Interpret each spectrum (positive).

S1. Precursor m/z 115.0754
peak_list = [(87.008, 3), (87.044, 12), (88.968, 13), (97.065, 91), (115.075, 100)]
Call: C6H11O2+; most likely C6H10O2 as [M+H]+. No structure assigned. tR 5.8 min.
Chance of each structure for C6H10O2 [M+H]+: Caprolactone, O=C1CCCCCO1, p=0.17; 3-hexenoic acid, CCC=CCC(=O)O, p=0.07; Cyclopentanecarboxylic acid, O=C(O)C1CCCC1, p=0.04; 5-Hexanolide, CC1CCCC(=O)O1, p=0.04; not listed, p=0.68
Annotated peaks: 115.075 C6H11O2+ (precursor); 97.065 C6H9O+ (H2O lost); 87.044 C4H7O2+ (C2H4 lost)

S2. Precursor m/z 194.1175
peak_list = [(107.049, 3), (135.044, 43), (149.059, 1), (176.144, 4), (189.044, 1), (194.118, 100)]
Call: The ion is C11H16NO2+. tR 5.9 min.
Annotated peaks: 194.118 C11H16NO2+ (precursor); 135.044 C8H7O2+ (C3H9N lost); 107.049 C7H7O+ (C4H9NO lost)

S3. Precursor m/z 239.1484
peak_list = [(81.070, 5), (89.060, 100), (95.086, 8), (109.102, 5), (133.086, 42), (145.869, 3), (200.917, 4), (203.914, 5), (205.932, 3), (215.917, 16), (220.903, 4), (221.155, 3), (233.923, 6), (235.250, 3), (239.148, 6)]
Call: The ion is C10H23O6+. Likely class: Organooxygen compounds. Possibly formed in the source. tR 4.4 min.
Annotated peaks: 239.148 C10H23O6+ (precursor); 133.086 C6H13O3+; 109.102 C8H13+; 95.086 C7H11+; 89.060 C4H9O2+; 81.070 C6H9+

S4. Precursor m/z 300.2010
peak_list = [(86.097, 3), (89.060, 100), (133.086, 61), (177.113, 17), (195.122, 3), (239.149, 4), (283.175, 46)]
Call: Hexaethylene glycol, OCCOCCOCCOCCOCCOCCO; C12H26O7, [M+NH4]+. No standard was run. Likely class: Organooxygen compounds. tR 5.9 min.
Chance of each structure for C12H26O7 [M+NH4]+: Hexaethylene glycol, OCCOCCOCCOCCOCCOCCO, p=0.95; not listed, p=0.05
Annotated peaks: 283.175 C12H27O7+ (NH3 lost); 133.086 C6H13O3+ (piece *CCOCCOCCO); 89.060 C4H9O2+ (piece *CCOCCO)

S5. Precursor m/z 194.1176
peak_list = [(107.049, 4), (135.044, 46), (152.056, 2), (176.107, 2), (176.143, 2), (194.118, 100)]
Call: The ion is C11H16NO2+. tR 5.8 min.
Annotated peaks: 194.118 C11H16NO2+ (precursor); 176.107 C11H14NO+ (H2O lost); 135.044 C8H7O2+ (C3H9N lost); 107.049 C7H7O+ (C4H9NO lost)

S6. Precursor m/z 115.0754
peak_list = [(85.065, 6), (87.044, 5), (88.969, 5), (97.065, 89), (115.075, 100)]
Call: C6H11O2+; most likely C6H10O2 as [M+H]+. No structure assigned. tR 5.9 min.
Chance of each structure for C6H10O2 [M+H]+: 3-hexenoic acid, CCC=CCC(=O)O, p=0.19; 5-Hexanolide, CC1CCCC(=O)O1, p=0.06; Hexane-2,5-dione, CC(=O)CCC(C)=O, p=0.06; 4-Methyl-2-pentenoic acid, CC(C)C=CC(=O)O, p=0.05; Cyclopentanecarboxylic acid, O=C(O)C1CCCC1, p=0.04; not listed, p=0.60
Annotated peaks: 115.075 C6H11O2+ (precursor); 97.065 C6H9O+ (H2O lost); 87.044 C4H7O2+ (C2H4 lost); 85.065 C5H9O+ (CH2O lost)

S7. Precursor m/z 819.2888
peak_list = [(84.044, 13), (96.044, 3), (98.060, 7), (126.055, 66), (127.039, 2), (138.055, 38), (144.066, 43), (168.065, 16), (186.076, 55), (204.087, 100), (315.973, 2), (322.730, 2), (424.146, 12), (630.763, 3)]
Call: The ion is C31H51N2O23+. Likely class: Organooxygen compounds. tR 5.9 min.
Annotated peaks: 424.146 C16H26NO12+; 204.087 C8H14NO5+; 186.076 C8H12NO4+; 168.065 C8H10NO3+; 144.066 C6H10NO3+; 138.055 C7H8NO2+; 126.055 C6H8NO2+; 98.060 C5H8NO+; 84.044 C4H6NO+

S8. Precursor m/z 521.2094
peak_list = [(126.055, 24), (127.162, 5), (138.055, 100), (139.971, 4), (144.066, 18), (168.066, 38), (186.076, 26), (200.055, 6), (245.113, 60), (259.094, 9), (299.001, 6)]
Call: C20H33N4O12+; most likely C20H32N4O12 as [M+H]+. No structure assigned. tR 5.6 min.
Annotated peaks: 299.001 C6H7N2O12+; 259.094 C10H15N2O6+; 245.113 C10H17N2O5+; 200.055 C8H10NO5+; 186.076 C8H12NO4+; 168.066 C8H10NO3+; 144.066 C6H10NO3+; 138.055 C7H8NO2+; 126.055 C6H8NO2+

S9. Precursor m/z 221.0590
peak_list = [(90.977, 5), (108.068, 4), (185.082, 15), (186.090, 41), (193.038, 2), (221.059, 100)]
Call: C10H10ClN4+; most likely C10H9ClN4 as [M+H]+. No structure assigned. tR 5.7 min.
Chance of each structure for C10H9ClN4 [M+H]+: 4-N-(6-chloropyridazin-3-yl)benzene-1,4-diamine, Nc1ccc(Nc2ccc(Cl)nn2)cc1, p=0.15; 4-N-(5-chloropyrimidin-2-yl)benzene-1,4-diamine, Nc1ccc(Nc2ncc(Cl)cn2)cc1, p=0.04; Nc1ccc(Nc2nccc(Cl)n2)cc1 (in silico), p=0.03; not listed, p=0.78
Annotated peaks: 221.059 C10H10ClN4+ (precursor); 186.090 C10H10N4+•; 185.082 C10H9N4+ (HCl lost); 108.068 C6H8N2+•

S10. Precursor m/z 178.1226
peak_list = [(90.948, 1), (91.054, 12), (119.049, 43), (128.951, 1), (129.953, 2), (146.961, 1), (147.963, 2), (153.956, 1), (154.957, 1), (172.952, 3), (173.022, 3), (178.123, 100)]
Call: The ion is C11H16NO+. tR 5.2 min.
Chance of each structure for C11H16NO [M]+: trimethyl(phenacyl)azanium, C[N+](C)(C)CC(=O)c1ccccc1, p=0.39; not listed, p=0.61
Annotated peaks: 178.123 C11H16NO+ (precursor); 119.049 C8H7O+ (C3H9N lost); 91.054 C7H7+ (C4H9NO lost)

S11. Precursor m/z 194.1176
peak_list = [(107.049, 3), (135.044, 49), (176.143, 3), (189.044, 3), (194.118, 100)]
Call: The ion is C11H16NO2+. tR 6.0 min.
Annotated peaks: 194.118 C11H16NO2+ (precursor); 135.044 C8H7O2+ (C3H9N lost); 107.049 C7H7O+ (C4H9NO lost)

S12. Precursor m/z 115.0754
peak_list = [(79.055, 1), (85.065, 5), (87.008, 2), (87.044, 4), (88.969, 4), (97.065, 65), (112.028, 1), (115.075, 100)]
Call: C6H11O2+; most likely C6H10O2 as [M+H]+. No structure assigned. tR 6.0 min.
Chance of each structure for C6H10O2 [M+H]+: 3-hexenoic acid, CCC=CCC(=O)O, p=0.19; 5-Hexanolide, CC1CCCC(=O)O1, p=0.06; Hexane-2,5-dione, CC(=O)CCC(C)=O, p=0.06; 4-Methyl-2-pentenoic acid, CC(C)C=CC(=O)O, p=0.05; Cyclopentanecarboxylic acid, O=C(O)C1CCCC1, p=0.04; not listed, p=0.60
Annotated peaks: 115.075 C6H11O2+ (precursor); 97.065 C6H9O+ (H2O lost); 87.044 C4H7O2+ (C2H4 lost); 85.065 C5H9O+ (CH2O lost)

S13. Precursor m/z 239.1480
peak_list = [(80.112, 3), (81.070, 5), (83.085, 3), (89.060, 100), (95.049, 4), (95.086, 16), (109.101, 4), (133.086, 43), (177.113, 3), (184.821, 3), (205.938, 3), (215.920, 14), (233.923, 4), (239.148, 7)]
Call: The ion is C10H23O6+. Likely class: Organooxygen compounds. Possibly formed in the source. tR 4.5 min.
Annotated peaks: 239.148 C10H23O6+ (precursor); 133.086 C6H13O3+; 95.086 C7H11+; 95.049 C6H7O+; 89.060 C4H9O2+; 81.070 C6H9+

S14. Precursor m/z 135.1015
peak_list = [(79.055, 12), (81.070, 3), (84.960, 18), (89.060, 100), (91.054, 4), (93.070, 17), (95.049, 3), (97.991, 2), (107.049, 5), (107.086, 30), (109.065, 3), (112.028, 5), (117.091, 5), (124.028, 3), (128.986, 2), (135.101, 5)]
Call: C6H15O3+; most likely C6H14O3 as [M+H]+. No structure assigned. Likely class: Organooxygen compounds. tR 5.7 min.
Chance of each structure for C6H14O3 [M+H]+: 2-(2-Ethoxyethoxy)ethanol, CCOCCOCCO, p=0.44; not listed, p=0.56
Annotated peaks: 135.101 C6H15O3+ (precursor); 117.091 C6H13O2+ (H2O lost); 89.060 C4H9O2+ (C2H6O lost)

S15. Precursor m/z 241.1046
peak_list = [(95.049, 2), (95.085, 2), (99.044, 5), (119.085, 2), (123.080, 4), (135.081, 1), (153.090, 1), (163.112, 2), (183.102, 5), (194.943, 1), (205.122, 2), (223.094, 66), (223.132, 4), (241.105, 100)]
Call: C10H18NaO5+; most likely C10H18O5 as [M+Na]+. No structure assigned. tR 6.1 min.
Annotated peaks: 241.105 C10H18NaO5+ (precursor); 223.094 C10H16NaO4+ (H2O lost); 183.102 C10H15O3+ (H3NaO2 lost); 123.080 C8H11O+; 99.044 C5H7O2+

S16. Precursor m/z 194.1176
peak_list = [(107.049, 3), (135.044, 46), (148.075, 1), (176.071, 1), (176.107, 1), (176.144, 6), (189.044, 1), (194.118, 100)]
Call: The ion is C11H16NO2+. tR 5.9 min.
Annotated peaks: 194.118 C11H16NO2+ (precursor); 135.044 C8H7O2+ (C3H9N lost); 107.049 C7H7O+ (C4H9NO lost)

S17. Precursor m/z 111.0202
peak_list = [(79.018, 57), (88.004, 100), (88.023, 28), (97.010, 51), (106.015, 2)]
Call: Not annotated. tR 5.4 min.

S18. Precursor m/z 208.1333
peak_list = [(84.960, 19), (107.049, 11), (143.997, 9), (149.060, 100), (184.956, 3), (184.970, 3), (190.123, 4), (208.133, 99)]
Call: The ion is C12H18NO2+. tR 5.4 min.
Annotated peaks: 208.133 C12H18NO2+ (precursor); 149.060 C9H9O2+ (C3H9N lost); 107.049 C7H7O+

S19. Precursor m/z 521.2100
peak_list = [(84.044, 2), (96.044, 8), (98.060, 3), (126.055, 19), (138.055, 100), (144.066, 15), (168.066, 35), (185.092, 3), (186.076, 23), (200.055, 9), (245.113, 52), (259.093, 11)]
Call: The ion is C20H33N4O12+. tR 5.5 min.
Annotated peaks: 259.093 C10H15N2O6+; 245.113 C10H17N2O5+; 200.055 C8H10NO5+; 186.076 C8H12NO4+; 168.066 C8H10NO3+; 144.066 C6H10NO3+; 138.055 C7H8NO2+; 126.055 C6H8NO2+; 96.044 C5H6NO+

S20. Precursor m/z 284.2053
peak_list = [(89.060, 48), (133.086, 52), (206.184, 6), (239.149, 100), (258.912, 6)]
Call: C12H30NO6+; most likely C12H26O6 as [M+NH4]+. No structure assigned. Likely class: Organooxygen compounds. tR 4.2 min.
Chance of each structure for C12H26O6 [M+NH4]+: 3,6,9,12,15-Pentaoxaheptadecan-1-ol, CCOCCOCCOCCOCCOCCO, p=0.30; not listed, p=0.70
Annotated peaks: 239.149 C10H23O6+ (C2H7N lost); 133.086 C6H13O3+; 89.060 C4H9O2+

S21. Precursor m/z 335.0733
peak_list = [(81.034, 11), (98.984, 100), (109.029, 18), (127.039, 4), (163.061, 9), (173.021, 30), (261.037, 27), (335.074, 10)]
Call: C9H20O11P+; most likely C9H19O11P as [M+H]+. No structure assigned. Likely class: Glycerophospholipids. tR 3.9 min.
Chance of each structure for C9H19O11P [M+H]+: Glycerylphosphoinositol, O=P(O)(OCC(O)CO)OC1C(O)C(O)C(O)C(O)C1O, p=0.39; O=P(O)(OCC(O)CO)OC1OC(CO)C(O)C(O)C1O, p=0.04; O=P(O)(OC(CO)CO)OC1C(O)C(O)C(O)C(O)C1O (in silico), p=0.03; not listed, p=0.54
Annotated peaks: 335.074 C9H20O11P+ (precursor); 261.037 C6H14O9P+ (C3H6O2 lost); 173.021 C3H10O6P+; 163.061 C6H11O5+; 127.039 C6H7O3+; 109.029 C6H5O2+; 98.984 H4O4P+; 81.034 C5H5O+

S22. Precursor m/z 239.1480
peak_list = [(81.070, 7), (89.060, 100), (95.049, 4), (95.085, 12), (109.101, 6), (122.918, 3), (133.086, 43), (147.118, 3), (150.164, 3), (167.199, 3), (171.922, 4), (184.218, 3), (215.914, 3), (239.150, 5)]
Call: The ion is C10H23O6+. Likely class: Organooxygen compounds. Possibly formed in the source. tR 4.0 min.
Annotated peaks: 239.150 C10H23O6+ (precursor); 133.086 C6H13O3+; 109.101 C8H13+; 95.085 C7H11+; 95.049 C6H7O+; 89.060 C4H9O2+; 81.070 C6H9+

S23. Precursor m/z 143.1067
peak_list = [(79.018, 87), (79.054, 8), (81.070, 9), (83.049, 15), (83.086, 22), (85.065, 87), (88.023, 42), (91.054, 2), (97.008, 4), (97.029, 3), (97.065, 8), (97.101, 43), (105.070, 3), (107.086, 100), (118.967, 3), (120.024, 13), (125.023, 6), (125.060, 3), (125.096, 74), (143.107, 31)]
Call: C8H15O2+; most likely C8H14O2 as [M+H]+. No structure assigned. tR 6.0 min.
Chance of each structure for C8H14O2 [M+H]+: octane-2,7-dione, CC(=O)CCCCC(C)=O, p=0.05; 3-methylheptane-2,6-dione, CC(=O)CCC(C)C(C)=O, p=0.04; 2-methyl-6-oxoheptanal, CC(=O)CCCC(C)C=O, p=0.03; not listed, p=0.88
Annotated peaks: 143.107 C8H15O2+ (precursor); 125.096 C8H13O+ (H2O lost); 107.086 C8H11+ (2 H2O lost); 97.101 C7H13+ (CH2O2 lost); 97.065 C6H9O+ (C2H6O lost); 85.065 C5H9O+ (C3H6O lost); 83.086 C6H11+ (C2H4O2 lost); 83.049 C5H7O+ (C3H8O lost); 81.070 C6H9+ (C2H6O2 lost); 79.054 C6H7+ (C2H8O2 lost)

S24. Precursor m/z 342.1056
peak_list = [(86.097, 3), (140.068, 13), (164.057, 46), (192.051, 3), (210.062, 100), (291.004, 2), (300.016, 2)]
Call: Not annotated. tR 5.8 min.

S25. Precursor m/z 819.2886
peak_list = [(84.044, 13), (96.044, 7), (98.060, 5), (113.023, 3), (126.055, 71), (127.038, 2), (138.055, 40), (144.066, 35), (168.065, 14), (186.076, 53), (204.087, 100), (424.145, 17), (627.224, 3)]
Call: The ion is C31H51N2O23+. Likely class: Organooxygen compounds. tR 6.0 min.
Annotated peaks: 424.145 C16H26NO12+; 204.087 C8H14NO5+; 186.076 C8H12NO4+; 168.065 C8H10NO3+; 144.066 C6H10NO3+; 138.055 C7H8NO2+; 126.055 C6H8NO2+; 98.060 C5H8NO+; 96.044 C5H6NO+; 84.044 C4H6NO+
